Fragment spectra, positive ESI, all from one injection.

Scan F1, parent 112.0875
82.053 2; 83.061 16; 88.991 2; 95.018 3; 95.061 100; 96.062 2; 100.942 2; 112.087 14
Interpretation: Ion formula C5H10N3+; adduct and structure open. Likely class: Organonitrogen compounds. Possibly formed in the source. Estimated probability 1.00. RT 17 s.
Assigned peaks: 83.061 C4H7N2+ (CH3N lost) | 95.061 C5H7N2+ (NH3 lost) | 112.087 precursor

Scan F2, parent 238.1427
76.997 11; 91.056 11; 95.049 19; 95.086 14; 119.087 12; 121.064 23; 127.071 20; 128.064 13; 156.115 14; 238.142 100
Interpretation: Ion C11H21NNaO3+, likely [M+Na]+ of C11H21NO3; structure open. Another ion of the same compound would help confirm this. Estimated probability 0.93. RT 157 s.
Assigned peaks: 91.056 C7H7+ | 95.086 C7H11+ | 119.087 C9H11+ | 238.142 precursor

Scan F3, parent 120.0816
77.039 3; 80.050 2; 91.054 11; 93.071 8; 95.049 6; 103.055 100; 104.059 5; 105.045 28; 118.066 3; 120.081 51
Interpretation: Ion formula C8H10N+; adduct and structure open. Estimated probability 1.00. RT 50 s.
Assigned peaks: 91.054 C7H7+ (CH3N lost) | 93.071 C7H9+ (HCN lost) | 103.055 C8H7+ (NH3 lost) | 120.081 precursor

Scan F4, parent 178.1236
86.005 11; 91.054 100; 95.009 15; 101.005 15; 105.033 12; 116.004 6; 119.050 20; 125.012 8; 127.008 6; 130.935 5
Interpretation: Ion formula C11H16NO+; adduct and structure open. Estimated probability 0.96. RT 139 s.
Assigned peaks: 91.054 C7H7+ (C4H9NO lost) | 105.033 C7H5O+ (C4H11N lost) | 119.050 C8H7O+ (C3H9N lost)

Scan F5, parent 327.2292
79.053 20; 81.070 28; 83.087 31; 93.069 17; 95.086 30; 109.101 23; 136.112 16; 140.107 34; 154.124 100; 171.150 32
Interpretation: Ion formula probably C17H31N2O4+. Estimated probability 0.77. RT 158 s.
Assigned peaks: 79.053 C6H7+ | 81.070 C6H9+ | 83.087 C6H11+ | 93.069 C7H9+ | 95.086 C7H11+ | 109.101 C8H13+ | 136.112 C9H14N+ | 140.107 C8H14NO+ | 154.124 C9H16NO+ | 171.150 C9H19N2O+

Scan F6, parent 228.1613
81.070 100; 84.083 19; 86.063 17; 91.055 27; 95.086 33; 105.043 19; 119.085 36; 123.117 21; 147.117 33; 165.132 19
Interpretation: Ion formula C12H22NO3+; adduct and structure open. Estimated probability 0.98. RT 162 s.
Assigned peaks: 81.070 C6H9+ | 84.083 C5H10N+ | 91.055 C7H7+ | 95.086 C7H11+ | 119.085 C9H11+ | 123.117 C9H15+ | 147.117 C11H15+ (CH7NO3 lost)

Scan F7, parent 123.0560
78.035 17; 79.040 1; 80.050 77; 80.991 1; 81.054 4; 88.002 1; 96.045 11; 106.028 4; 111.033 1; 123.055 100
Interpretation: Ion formula C6H7N2O+; adduct and structure open. Estimated probability 1.00. RT 126 s.
Assigned peaks: 78.035 C5H4N+ (CH3NO lost) | 80.050 C5H6N+ (HNCO lost) | 96.045 C5H6NO+ (HCN lost) | 106.028 C6H4NO+ (NH3 lost) | 123.055 precursor

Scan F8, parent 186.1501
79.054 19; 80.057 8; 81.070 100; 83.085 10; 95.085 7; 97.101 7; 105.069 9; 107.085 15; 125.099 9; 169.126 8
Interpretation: Ion formula C10H20NO2+; adduct and structure open. Estimated probability 1.00. RT 156 s.
Assigned peaks: 79.054 C6H7+ | 81.070 C6H9+ | 83.085 C6H11+ | 95.085 C7H11+ (C3H9NO2 lost) | 97.101 C7H13+ (C3H7NO2 lost) | 105.069 C8H9+ (C2H11NO2 lost) | 107.085 C8H11+ (C2H9NO2 lost)
Chance of each structure for C10H19NO2 [M+H]+: Atagabalin, CC1CC(CN)(CC(=O)O)CC1C (26%) | none of these (74%)

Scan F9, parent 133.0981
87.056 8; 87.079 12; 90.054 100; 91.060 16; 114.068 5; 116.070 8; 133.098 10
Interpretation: Ion C5H13N2O2+, likely [M+H]+ of C5H12N2O2; structure open. Estimated probability 0.95. RT 17 s.
Assigned peaks: 87.056 C3H7N2O+ (C2H6O lost) | 90.054 C3H8NO2+ (C2H5N lost) | 116.070 C5H10NO2+ (NH3 lost) | 133.098 precursor
Chance of each structure for C5H12N2O2 [M+H]+: 2-(1-aminoethylamino)propanoic acid, CC(N)NC(C)C(=O)O (48%) | 2-aminoethyl (2S)-2-aminopropanoate, CC(N)C(=O)OCCN (4%) | 2-aminoethyl 2-(methylamino)acetate, CNCC(=O)OCCN (3%) | none of these (45%)

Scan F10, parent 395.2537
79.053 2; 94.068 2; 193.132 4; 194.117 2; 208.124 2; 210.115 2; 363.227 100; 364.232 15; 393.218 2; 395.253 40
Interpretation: Ion formula C19H36N2NaO5+; adduct and structure open. Estimated probability 0.94. RT 162 s.
Assigned peaks: 363.227 C18H32N2NaO4+ (CH4O lost) | 395.253 precursor

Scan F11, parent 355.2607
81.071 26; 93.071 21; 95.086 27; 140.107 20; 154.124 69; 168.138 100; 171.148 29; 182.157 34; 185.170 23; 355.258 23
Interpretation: Ion formula C19H35N2O4+; adduct and structure open. Estimated probability 0.99. RT 160 s.
Assigned peaks: 81.071 C6H9+ | 93.071 C7H9+ | 95.086 C7H11+ | 140.107 C8H14NO+ | 154.124 C9H16NO+ | 168.138 C10H18NO+ | 171.148 C9H19N2O+ | 355.258 precursor

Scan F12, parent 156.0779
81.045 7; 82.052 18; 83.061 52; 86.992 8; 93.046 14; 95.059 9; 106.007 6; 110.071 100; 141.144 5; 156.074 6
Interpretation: Neutral formula C6H9N3O2 ([M+H]+); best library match histidine, SMILES OC(=O)C(N)Cc1cnc[nH]1. RT 17 s.
Assigned peaks: 81.045 C4H5N2+ from *Cc1cnc[nH]1 | 83.061 C4H7N2+ from *Cc1cnc[nH]1 | 93.046 C5H5N2+ (CH5NO2 lost) | 110.071 C5H8N3+ histidine immonium

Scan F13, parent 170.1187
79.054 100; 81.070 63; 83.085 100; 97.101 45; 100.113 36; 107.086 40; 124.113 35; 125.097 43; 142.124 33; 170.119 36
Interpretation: Ion formula C9H16NO2+; adduct and structure open. Estimated probability 1.00. RT 149 s.
Assigned peaks: 79.054 C6H7+ (C3H9NO2 lost) | 81.070 C6H9+ (C3H7NO2 lost) | 83.085 C6H11+ (C3H5NO2 lost) | 97.101 C7H13+ (C2H3NO2 lost) | 100.113 C6H14N+ (C3H2O2 lost) | 107.086 C8H11+ (CH5NO2 lost) | 124.113 C8H14N+ (CH2O2 lost) | 125.097 C8H13O+ (CH3NO lost) | 142.124 C8H16NO+ (CO lost) | 170.119 precursor

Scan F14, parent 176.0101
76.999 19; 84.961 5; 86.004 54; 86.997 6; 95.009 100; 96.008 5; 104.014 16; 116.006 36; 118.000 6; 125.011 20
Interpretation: Not annotated. RT 112 s.

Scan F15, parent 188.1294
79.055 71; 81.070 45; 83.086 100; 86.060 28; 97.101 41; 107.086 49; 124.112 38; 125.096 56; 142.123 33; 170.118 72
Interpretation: Ion C9H18NO3+, likely [M+H]+ of C9H17NO3; structure open. Estimated probability 0.98. RT 148 s.
Assigned peaks: 79.055 C6H7+ | 81.070 C6H9+ | 83.086 C6H11+ | 86.060 C4H8NO+ | 97.101 C7H13+ (C2H5NO3 lost) | 107.086 C8H11+ (CH7NO3 lost) | 124.112 C8H14N+ (CH2O2 + H2O lost) | 125.096 C8H13O+ (CH5NO2 lost) | 142.123 C8H16NO+ (CH2O2 lost) | 170.118 C9H16NO2+ (H2O lost)
Chance of each structure for C9H17NO3 [M+H]+: 9-amino-9-oxononanoic acid, NC(=O)CCCCCCCC(=O)O (20%) | none of these (80%)

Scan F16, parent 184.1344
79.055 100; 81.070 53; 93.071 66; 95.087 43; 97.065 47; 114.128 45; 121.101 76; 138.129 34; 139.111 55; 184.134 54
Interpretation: Ion formula C10H18NO2+; adduct and structure open. Estimated probability 1.00. RT 153 s.
Assigned peaks: 79.055 C6H7+ | 81.070 C6H9+ | 93.071 C7H9+ (C3H9NO2 lost) | 95.087 C7H11+ (C3H7NO2 lost) | 97.065 C6H9O+ (C4H9NO lost) | 114.128 C7H16N+ (C3H2O2 lost) | 121.101 C9H13+ (CH5NO2 lost) | 138.129 C9H16N+ (CH2O2 lost) | 139.111 C9H15O+ (CH3NO lost) | 184.134 precursor

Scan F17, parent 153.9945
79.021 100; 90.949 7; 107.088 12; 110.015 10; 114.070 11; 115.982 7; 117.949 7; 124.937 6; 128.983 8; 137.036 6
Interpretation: Unassigned. RT 70 s.

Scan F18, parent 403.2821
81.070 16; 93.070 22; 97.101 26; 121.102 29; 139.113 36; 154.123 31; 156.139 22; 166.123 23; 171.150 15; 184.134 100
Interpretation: Ion formula C20H39N2O6+; adduct and structure open. Likely class: Fatty Acyls. Another ion of the same compound would help confirm this. Estimated probability 0.93. RT 153 s.
Assigned peaks: 81.070 C6H9+ | 93.070 C7H9+ | 97.101 C7H13+ | 121.102 C9H13+ | 139.113 C9H15O+ | 154.123 C9H16NO+ | 156.139 C9H18NO+ | 166.123 C10H16NO+ | 171.150 C9H19N2O+ | 184.134 C10H18NO2+

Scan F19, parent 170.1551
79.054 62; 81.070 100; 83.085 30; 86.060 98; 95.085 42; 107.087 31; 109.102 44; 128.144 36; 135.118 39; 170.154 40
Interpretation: Ion formula C10H20NO+; adduct and structure open. Estimated probability 0.97. RT 158 s.
Assigned peaks: 79.054 C6H7+ (C4H13NO lost) | 81.070 C6H9+ (C4H11NO lost) | 83.085 C6H11+ (C4H9NO lost) | 86.060 C4H8NO+ (C6H12 lost) | 95.085 C7H11+ (C3H9NO lost) | 107.087 C8H11+ (C2H9NO lost) | 109.102 C8H13+ (C2H7NO lost) | 128.144 C8H18N+ (C2H2O lost) | 135.118 C10H15+ (H2O + NH3 lost) | 170.154 precursor

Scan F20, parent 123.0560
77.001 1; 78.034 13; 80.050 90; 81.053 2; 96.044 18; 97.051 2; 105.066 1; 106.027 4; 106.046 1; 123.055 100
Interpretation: Ion formula C6H7N2O+; adduct and structure open. Likely class: Pyridines and derivatives. Estimated probability 1.00. RT 96 s.
Assigned peaks: 78.034 C5H4N+ (CH3NO lost) | 80.050 C5H6N+ (HNCO lost) | 96.044 C5H6NO+ (HCN lost) | 123.055 precursor

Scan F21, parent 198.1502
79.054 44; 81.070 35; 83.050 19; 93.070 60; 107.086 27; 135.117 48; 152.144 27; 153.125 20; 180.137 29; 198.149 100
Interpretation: Ion formula C11H20NO2+; adduct and structure open. Estimated probability 1.00. RT 158 s.
Assigned peaks: 79.054 C6H7+ | 81.070 C6H9+ | 83.050 C5H7O+ | 93.070 C7H9+ | 107.086 C8H11+ (C3H9NO2 lost) | 135.117 C10H15+ (CH5NO2 lost) | 152.144 C10H18N+ (CH2O2 lost) | 180.137 C11H18NO+ (H2O lost) | 198.149 precursor

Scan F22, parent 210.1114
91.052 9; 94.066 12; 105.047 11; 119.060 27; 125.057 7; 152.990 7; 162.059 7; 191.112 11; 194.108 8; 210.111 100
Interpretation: Ion C9H17NNaO3+, likely [M+Na]+ of C9H17NO3; structure open. Another ion of the same compound would help confirm this. Estimated probability 0.91. RT 147 s.
Assigned peaks: 94.066 C6H8N+ | 125.057 C5H10NaO2+ (C4H7NO lost) | 210.111 precursor

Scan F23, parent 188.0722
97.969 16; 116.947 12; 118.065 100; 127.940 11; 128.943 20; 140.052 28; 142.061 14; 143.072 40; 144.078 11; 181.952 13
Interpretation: Ion formula C11H10NO2+; adduct and structure open. Estimated probability 0.98. RT 114 s.
Assigned peaks: 118.065 C8H8N+ (C3H2O2 lost)

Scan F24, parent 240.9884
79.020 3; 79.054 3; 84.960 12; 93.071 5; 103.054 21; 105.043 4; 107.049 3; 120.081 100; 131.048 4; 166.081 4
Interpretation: No confident match or formula. RT 49 s.

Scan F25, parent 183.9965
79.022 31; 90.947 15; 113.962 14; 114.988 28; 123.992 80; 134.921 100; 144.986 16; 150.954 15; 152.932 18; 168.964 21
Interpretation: Unassigned. RT 54 s.

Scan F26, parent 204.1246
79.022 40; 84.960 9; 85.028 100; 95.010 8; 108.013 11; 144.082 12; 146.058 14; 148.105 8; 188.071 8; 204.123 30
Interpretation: Ion formula C9H18NO4+; adduct and structure open. Estimated probability 1.00. RT 40 s.
Assigned peaks: 85.028 C4H5O2+ | 204.123 precursor

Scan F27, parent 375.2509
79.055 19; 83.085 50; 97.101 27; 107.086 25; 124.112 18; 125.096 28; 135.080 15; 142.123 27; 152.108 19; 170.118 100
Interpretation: Ion formula C18H35N2O6+; adduct and structure open. Estimated probability 0.93. RT 150 s.
Assigned peaks: 79.055 C6H7+ | 83.085 C6H11+ | 97.101 C7H13+ | 107.086 C8H11+ | 124.112 C8H14N+ | 125.096 C8H13O+ | 135.080 C9H11O+ | 142.123 C8H16NO+ | 152.108 C9H14NO+ | 170.118 C9H16NO2+

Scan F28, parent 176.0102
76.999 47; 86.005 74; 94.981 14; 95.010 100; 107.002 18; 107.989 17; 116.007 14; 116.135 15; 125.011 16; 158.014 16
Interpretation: Unassigned. RT 141 s.

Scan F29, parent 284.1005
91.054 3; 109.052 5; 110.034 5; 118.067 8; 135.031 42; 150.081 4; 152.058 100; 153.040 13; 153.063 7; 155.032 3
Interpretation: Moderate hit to Guanosine, c1(=O)[nH]c(N)nc2c1ncn2C1OC(CO)C(O)C1O; C10H13N5O5 as [M+H]+. The formula is firmer than the structure. The isomer Crotonoside (Nc1[nH]c(=O)nc2c1ncn2C1OC(CO)C(O)C1O) fits about as well. RT 36 s.
Assigned peaks: 109.052 C4H5N4+ | 110.034 C4H4N3O+ | 153.040 C5H5N4O2+

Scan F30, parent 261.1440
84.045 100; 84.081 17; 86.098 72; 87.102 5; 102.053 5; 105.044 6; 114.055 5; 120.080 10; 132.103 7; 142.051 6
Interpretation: Ion C11H21N2O5+, likely [M+H]+ of C11H20N2O5; structure open. Estimated probability 0.93. RT 140 s.
Assigned peaks: 84.045 C4H6NO+ | 84.081 C5H10N+ | 86.098 C5H12N+ | 105.044 C6H5N2+ | 114.055 C5H8NO2+ | 120.080 C8H10N+ | 132.103 C6H14NO2+ | 142.051 C6H8NO3+
Chance of each structure for C11H20N2O5 [M+H]+: Glu-Leu, CC(C)CC(NC(=O)C(N)CCC(=O)O)C(=O)O (6%) | glutamylisoleucine, CCC(C)C(NC(=O)C(N)CCC(=O)O)C(=O)O (4%) | none of these (90%)

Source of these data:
Species: Mus musculus
Instrument: maXis
Preparation in this study: Tissue homogenized with a bead in 50% methanol (aqueous), then 3:1 dichloromethane:methanol (organic). Kinetex C8 column, water/acetonitrile with 0.1% formic acid, maXis Impact HD QTOF, positive mode, data-dependent MS/MS.
This injection: material: footpad tissue
Title: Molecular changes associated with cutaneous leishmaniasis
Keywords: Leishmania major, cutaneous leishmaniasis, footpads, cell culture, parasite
